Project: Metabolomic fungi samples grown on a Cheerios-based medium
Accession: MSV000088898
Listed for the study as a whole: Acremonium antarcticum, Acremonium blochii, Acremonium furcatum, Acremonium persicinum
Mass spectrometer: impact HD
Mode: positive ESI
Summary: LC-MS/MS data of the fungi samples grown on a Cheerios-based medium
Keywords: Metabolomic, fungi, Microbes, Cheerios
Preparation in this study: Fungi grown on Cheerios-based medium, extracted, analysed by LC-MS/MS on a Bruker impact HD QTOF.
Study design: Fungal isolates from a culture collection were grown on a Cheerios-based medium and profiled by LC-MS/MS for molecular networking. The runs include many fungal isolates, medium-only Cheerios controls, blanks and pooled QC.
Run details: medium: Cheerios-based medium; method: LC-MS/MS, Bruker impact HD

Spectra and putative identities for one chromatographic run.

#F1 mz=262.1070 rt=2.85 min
120.079: 12; 146.095: 13 C10H12N+; 162.091: 15 C10H12NO+; 191.094: 23; 201.077: 11; 202.086: 100 C12H12NO2+ loss of C2H4O2; 203.090: 18; 204.065: 23 C11H10NO3+ loss of C3H6O; 205.073: 50; 220.097: 31 C12H14NO3+ loss of C2H2O
C14H16NO4+; most likely C14H15NO4 as [M+H]+. No structure assigned. Estimated probability 0.82.
Chance of each structure for C14H15NO4 [M+H]+: COC1=C(C)C(=O)c2c(c(C)c3n2CCC3O)C1=O, p=6%; C=C1CCn2c1cc1c(c2=O)COC(=O)C1(O)CC, p=4%; not listed, p=90%

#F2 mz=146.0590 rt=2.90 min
89.037: 6 C7H5+ loss of C2H3NO; 90.046: 8; 91.053: 100 C7H7+ loss of C2HNO; 92.059: 15; 117.057: 62; 118.064: 63 C8H8N+ loss of CO; 119.066: 4
The ion is C9H8NO+. Likely class: Indoles and derivatives. Estimated probability 1.00.

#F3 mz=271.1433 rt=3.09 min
123.079: 1; 159.067: 5; 185.070: 2 C11H9N2O+ loss of C5H10O; 186.057: 2; 199.048: 8 C11H7N2O2+ loss of C5H12; 200.055: 2; 214.073: 100; 215.078: 17; 216.082: 1; 271.144: 25 precursor
[M+H]+ of Quinolactacin A (C16H18N2O2); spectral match. CCC(C)C1NC(=O)c2c1n(C)c1ccccc1c2=O

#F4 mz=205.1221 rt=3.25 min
105.069: 24 C8H9+; 129.070: 31 C10H9+ loss of C3H8O2; 135.079: 100 C9H11O+ loss of C4H6O; 151.075: 31 C9H11O2+ loss of C4H6; 160.051: 24; 161.058: 51; 172.087: 22; 175.074: 61 C11H11O2+ loss of C2H6; 176.082: 22; 190.098: 27
The ion is C13H17O2+. Estimated probability 0.98.

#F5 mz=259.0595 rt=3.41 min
115.052: 3; 161.059: 23 C10H9O2+ loss of C4H2O3; 162.062: 3; 171.043: 5 C11H7O2+ loss of C3H4O3; 175.075: 8 C11H11O2+ loss of C3O3; 185.060: 5 C12H9O2+ loss of C2H2O3; 189.053: 5 C11H9O3+ loss of C3H2O2; 217.049: 100 C12H9O4+ loss of C2H2O; 218.053: 10; 259.060: 23 precursor
The ion is C14H11O5+. Estimated probability 1.00.

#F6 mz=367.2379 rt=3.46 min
207.102: 7; 208.110: 5 C15H14N+; 236.141: 5 C17H18N+; 238.145: 13; 261.150: 6; 264.173: 9 C19H22N+; 276.174: 16 C20H22N+ loss of C3H9NO2; 292.193: 6; 307.217: 12 C21H27N2+ (piece *C1C(C)CN(C)C2Cc3c(C(C)(C)C=C)[nH]c4cccc(c34)C12); 367.238: 100 precursor
Putatively Fumigaclavine C (C23H30N2O2, [M+H]+): C=CC(C)(C)c1[nH]c2cccc3c2c1CC1C3C(OC(C)=O)C(C)CN1C Stereochemistry is not determined. Belongs to Alkaloids and derivatives / Ergoline and derivatives.

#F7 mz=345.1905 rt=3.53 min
93.069: 43 C7H9+; 111.044: 59 C6H7O2+; 119.086: 40 C9H11+; 147.080: 57 C10H11O+; 175.147: 65 C13H19+; 199.148: 54 C15H19+; 217.159: 88 C15H21O+; 235.170: 100 C15H23O2+; 245.151: 73 C16H21O2+; 263.164: 58 C16H23O3+ loss of CH6O4
C17H29O7+; most likely C17H28O7 as [M+H]+. No structure assigned. Estimated probability 0.97.
Chance of each structure for C17H28O7 [M+H]+: 3-hydroxytetradec-13-ene-1,3,4-tricarboxylic acid, C=CCCCCCCCCC(C(=O)O)C(O)(CCC(=O)O)C(=O)O, p=10%; O=C1CCC(C(=O)O)(C(CCCCCCCCCCO)C(=O)O)O1, p=6%; O=C(O)CCCCCCCCCCC(=O)CC(CC(=O)O)C(=O)O (in silico), p=3%; not listed, p=81%

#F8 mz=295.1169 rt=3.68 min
103.053: 3; 123.078: 3; 159.043: 40 C10H7O2+; 160.045: 3; 177.054: 22 C10H9O3+; 178.057: 3; 207.064: 100 C11H11O4+ loss of C4H8O2; 208.069: 9; 237.109: 3; 249.115: 4
C15H19O6+; most likely C15H18O6 as [M+H]+. No structure assigned. Likely class: Isocoumarans. Estimated probability 0.97.
Chance of each structure for C15H18O6 [M+H]+: COc1c(C)c2c(c(O)c1CCC(C)C(=O)O)C(=O)OC2, p=50%; not listed, p=50%

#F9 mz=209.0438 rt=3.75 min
108.019: 24; 123.007: 23; 135.007: 25; 136.014: 100; 138.030: 70; 151.037: 26; 166.026: 63; 179.032: 33; 181.049: 39 C9H9O4+ loss of CO; 209.044: 99 precursor
The ion is C10H9O5+. Estimated probability 1.00.
Chance of each structure: 5,6-dimethoxy-1-benzofuran-4,7-dione, COC1=C(OC)C(=O)c2occc2C1=O as [M+H]+, p=10%; COC(=O)c1cc(O)cc(OC)c1C(=O)O as [M+H-H2O]+ (in silico), p=9%; 4,6-dimethoxy-1-benzofuran-2,3-dione, COc1cc(OC)c2c(c1)OC(=O)C2=O as [M+H]+, p=6%; not listed, p=75%

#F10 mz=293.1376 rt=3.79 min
81.069: 20 C6H9+; 123.042: 69; 149.059: 40 C9H9O2+; 151.037: 100 C8H7O3+; 161.059: 22 C10H9O2+; 163.036: 18; 167.033: 71 C8H7O4+; 177.054: 77 C10H9O3+; 193.049: 40 C10H9O4+; 247.132: 36 C15H19O3+ loss of CH2O2
[M+H]+ of C16H20O5. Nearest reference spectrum curvularin, O=C1CCCCCC(C)OC(=O)Cc2cc(O)cc(O)c21; the fit is partial, so an isomer is as likely.

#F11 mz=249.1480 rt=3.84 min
109.064: 15 C7H9O+; 175.074: 64 C11H11O2+ loss of C4H10O; 176.081: 19; 189.089: 22 C12H13O2+ loss of C3H8O; 190.096: 18; 203.106: 16 C13H15O2+ loss of C2H6O; 205.122: 100 C13H17O2+ loss of C2H4O; 206.125: 16; 231.137: 34 C15H19O2+ loss of H2O; 249.148: 57 precursor
The ion is C15H21O3+. Estimated probability 1.00.

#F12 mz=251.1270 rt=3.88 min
147.079: 28 C10H11O+; 159.116: 16 C12H15+ loss of C2H4O4; 161.059: 17 C10H9O2+ loss of C4H10O2; 163.075: 20 C10H11O2+ loss of C4H8O2; 175.074: 100 C11H11O2+ loss of C3H8O2; 176.081: 26; 177.052: 28; 190.097: 35; 191.070: 18 C11H11O3+ loss of C3H8O; 205.121: 39 C13H17O2+ loss of CH2O2
C14H19O4+; most likely C14H18O4 as [M+H]+. No structure assigned. Estimated probability 0.91.
Chance of each structure for C14H18O4 [M+H]+: CC1=C(C)C(=O)C(C(C)(C)CC(=O)O)=C(C)C1=O, p=7%; Cc1c(C)c2c(c(C)c1O)C(C(=O)O)C(C)(C)O2, p=4%; not listed, p=89%

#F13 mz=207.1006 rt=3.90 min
83.013: 22 C4H3O2+; 91.054: 48 C7H7+; 105.069: 100 C8H9+; 111.042: 22 C6H7O2+ loss of C6H8O; 117.068: 23; 128.060: 23; 133.100: 78 C10H13+ loss of C2H2O3; 151.073: 25; 177.054: 27 C10H9O3+ loss of C2H6; 207.101: 44 precursor
The ion is C12H15O3+. Likely class: Pyrans. Estimated probability 1.00.

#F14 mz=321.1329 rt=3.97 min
103.053: 2; 159.043: 38 C10H7O2+; 160.046: 5; 177.053: 18 C10H9O3+; 178.057: 2; 195.064: 5 C10H11O4+ (piece *c1c(O)c2c(c(C)c1OC)COC2=O); 207.064: 100 C11H11O4+ (piece *Cc1c(O)c2c(c(C)c1OC)COC2=O); 208.067: 10; 275.127: 2 C16H19O4+ loss of CH2O2; 285.112: 2 C17H17O4+ loss of 2 H2O
Putatively mycophenolic acid (C17H20O6, [M+H]+): COc1c(C)c2c(c(O)c1CC=C(C)CCC(=O)O)C(=O)OC2 Regioisomers cannot be ruled out by MS2. Class: Isocoumarans.

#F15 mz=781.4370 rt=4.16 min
127.038: 29 C6H7O3+; 129.053: 48; 169.048: 26 C8H9O4+; 187.058: 35 C8H11O5+; 205.069: 47 C8H13O6+; 253.195: 100 C19H25+; 254.199: 40; 330.205: 68; 348.218: 26; 764.439: 23
C41H65O14+; most likely C41H64O14 as [M+H]+. No structure assigned. Likely class: Steroids and steroid derivatives. Estimated probability 0.90.

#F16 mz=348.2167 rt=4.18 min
72.044: 23 C3H6NO+; 133.100: 23 C10H13+; 142.049: 34 C6H8NO3+; 187.147: 100 C14H19+; 199.148: 29 C15H19+; 241.157: 22 C17H21O+; 274.180: 27 C17H24NO2+ loss of C3H6O2; 302.211: 38 C19H28NO2+ loss of CH2O2; 312.196: 49 C20H26NO2+ loss of 2 H2O; 330.207: 73 C20H28NO3+ loss of H2O
The ion is C20H30NO4+. Estimated probability 0.99.

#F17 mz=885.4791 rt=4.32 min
119.085: 3; 233.152: 5 C15H21O2+; 365.213: 2; 383.220: 9 C24H31O4+; 384.225: 2; 411.215: 36 C25H31O5+; 412.219: 10; 443.243: 100 C26H35O6+; 444.246: 26; 445.250: 5
The ion is C52H69O12+. Estimated probability 0.93.

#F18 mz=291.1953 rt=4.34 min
105.069: 23 C8H9+; 119.084: 68 C9H11+; 133.100: 60 C10H13+; 145.100: 22 C11H13+; 147.116: 23 C11H15+; 157.100: 18 C12H13+; 159.116: 24 C12H15+; 171.116: 21 C13H15+; 173.131: 94 C13H17+; 175.148: 100 C13H19+
The ion is C18H27O3+. Estimated probability 0.98.

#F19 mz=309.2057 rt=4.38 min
95.085: 27 C7H11+; 105.069: 29 C8H9+; 119.084: 51; 133.100: 47 C10H13+; 135.115: 26; 171.115: 30; 173.131: 96 C13H17+; 175.147: 100 C13H19+; 191.179: 32 C14H23+; 207.134: 23
The ion is C18H29O4+. Estimated probability 0.98.

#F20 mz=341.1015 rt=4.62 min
229.049: 9 C13H9O4+; 257.044: 75 C14H9O5+ loss of C5H8O; 258.049: 11; 271.060: 22 C15H11O5+ loss of C4H6O; 298.085: 9; 313.107: 81 C18H17O5+ loss of CO; 314.106: 11; 326.078: 100; 327.085: 17 C18H15O6+ loss of CH2; 341.103: 43 precursor
The ion is C19H17O6+. Estimated probability 1.00.

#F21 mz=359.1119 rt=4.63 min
257.043: 50 C14H9O5+; 258.047: 7; 271.059: 17 C15H11O5+ loss of C4H8O2; 298.082: 6; 313.107: 100 C18H17O5+ loss of CH2O2; 314.111: 22; 326.078: 79; 327.082: 15; 341.102: 72 C19H17O6+ loss of H2O; 342.107: 13
C19H19O7+; most likely C19H18O7 as [M+H]+. No structure assigned. Estimated probability 0.99.

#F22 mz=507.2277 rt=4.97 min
105.033: 45 C7H5O+; 117.069: 20 C9H9+; 122.059: 7 C7H8NO+; 224.107: 13 C15H14NO+; 238.122: 100 C16H16NO+; 239.124: 18; 256.132: 8 C16H18NO2+; 416.197: 26; 417.202: 13; 418.198: 21
[M+H]+ of C32H30N2O4. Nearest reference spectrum Asperphenamate, O=C(NC(COC(=O)C(Cc1ccccc1)NC(=O)c1ccccc1)Cc1ccccc1)c1ccccc1; the fit is partial, so an isomer is as likely.

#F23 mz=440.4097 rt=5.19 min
85.064: 4; 102.090: 15 C5H12NO+; 123.116: 4; 283.263: 76 C18H35O2+; 284.266: 14; 300.290: 16 C18H38NO2+; 340.321: 100 C21H42NO2+; 341.324: 23; 384.347: 3; 440.410: 46 precursor
C27H54NO3+; most likely C27H53NO3 as [M+H]+. No structure assigned. Estimated probability 0.95.
Chance of each structure for C27H53NO3 [M+H]+: CCCCCCCCCCCCCCCC(=O)OCCN1C(C)(C)CC(O)CC1(C)C (in silico), p=20%; not listed, p=80%

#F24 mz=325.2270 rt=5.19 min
148.074: 5; 176.106: 25 C11H14NO+; 177.109: 3; 253.134: 4; 281.164: 100 C18H21N2O+ loss of C3H8; 282.168: 20; 283.172: 2; 296.188: 13; 297.192: 4; 325.227: 19 precursor
The ion is C21H29N2O+. Likely class: Benzene and substituted derivatives. Estimated probability 1.00.

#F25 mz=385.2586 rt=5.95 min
79.054: 6 C6H7+; 81.070: 7 C6H9+; 109.064: 65 C7H9O+; 125.058: 18 C7H9O2+; 135.043: 11 C8H7O2+; 137.058: 10 C8H9O2+; 153.053: 49 C8H9O3+; 171.064: 9 C8H11O4+; 181.049: 100 C9H9O4+; 182.052: 8
C21H37O6+; most likely C21H36O6 as [M+H]+. No structure assigned. Estimated probability 0.95.
Chance of each structure for C21H36O6 [M+H]+: tributyl cyclohexane-1,2,3-tricarboxylate, CCCCOC(=O)C1CCCC(C(=O)OCCCC)C1C(=O)OCCCC, p=22%; tributyl cyclohexane-1,2,4-tricarboxylate, CCCCOC(=O)C1CCC(C(=O)OCCCC)C(C(=O)OCCCC)C1, p=15%; tris(2-methylpropyl) cyclohexane-1,2,3-tricarboxylate, CC(C)COC(=O)C1CCCC(C(=O)OCC(C)C)C1C(=O)OCC(C)C, p=9%; tributyl cyclohexane-1,3,5-tricarboxylate, CCCCOC(=O)C1CC(C(=O)OCCCC)CC(C(=O)OCCCC)C1, p=6%; tris(2-methylpropyl) cyclohexane-1,2,4-tricarboxylate, CC(C)COC(=O)C1CCC(C(=O)OCC(C)C)C(C(=O)OCC(C)C)C1, p=6%; not listed, p=42%

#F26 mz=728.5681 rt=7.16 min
259.243: 18 C19H31+; 272.259: 22 C16H34NO2+; 276.268: 100 C19H34N+; 277.272: 20; 294.278: 12 C19H36NO+; 368.317: 14 C22H42NO3+; 530.495: 26 C35H64NO2+; 531.496: 8; 532.508: 7 C35H66NO2+; 548.504: 12 C35H66NO3+
Lipid HexCer 35:2;O3 (C41H77NO9, [M+H]+); chains and positions are not fixed. Estimated probability 0.94.
